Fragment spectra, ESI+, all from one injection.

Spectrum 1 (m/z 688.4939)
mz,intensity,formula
81.070,35,C6H9+
83.086,15,C6H11+
85.101,15,C6H13+
93.070,24,C7H9+
95.086,41,C7H11+
107.086,17,C8H11+
109.101,22,C8H13+
121.101,14,C9H13+
573.488,100,
576.508,64,
Result: Ion formula C37H71NO8P+; adduct and structure open. Likely class: Glycerophospholipids. Elutes at 335 s.

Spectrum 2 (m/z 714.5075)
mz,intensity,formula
79.054,11,C6H7+
81.070,17,C6H9+
83.086,7,C6H11+
93.070,15,C7H9+
95.086,21,C7H11+
107.086,7,C8H11+
109.101,11,C8H13+
121.101,9,C9H13+
573.488,100,C37H65O4+
599.503,9,
Result: phosphatidylethanolamine; PE 34:3; C39H72NO8P; [M+H]+. Elutes at 337 s.

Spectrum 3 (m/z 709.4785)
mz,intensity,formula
81.070,15,C6H9+
83.086,4,C6H11+
95.086,14,C7H11+
109.101,6,C8H13+
121.102,4,C9H13+
134.982,76,CH5NaO4P+
453.237,4,C22H39NaO6P+
575.503,21,
597.486,100,
709.479,31,C38H71NaO8P+ (precursor)
Result: Likely formula C38H71O8P ([M+Na]+, ion C38H71NaO8P+). Likely class: Glycerophospholipids. Elutes at 339 s.
Structure candidates for C38H71O8P [M+Na]+, most likely first: CCCCCC=CCC=CCCCCCCCC(=O)OC(COC(=O)CCCCCCCCCCCCCCC)COP(=O)(O)OC 0.30; CCCCCC=CCC=CCCCCCCCC(=O)OCC(COP(=O)(O)OC)OC(=O)CCCCCCCCCCCCCCC (in silico) 0.05; CCCCCCC=CCC=CCCCCCCCC(=O)OC(COC(=O)CCCCCCCCCCCCCC)COP(=O)(O)OC 0.04; CCCCCC=CCC=CCCCCCCCCCC(=O)OC(COC(=O)CCCCCCCCCCCCC)COP(=O)(O)OC 0.03; not listed 0.58

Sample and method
Source: Cucumis melo
MS platform: q-exactive
Sample metadata: treatment: seed bacterization with Bacillus subtilis 3610; material: stem; time: 45 days plant
Project: Bacterized plants 2 - control and 3610
Accession: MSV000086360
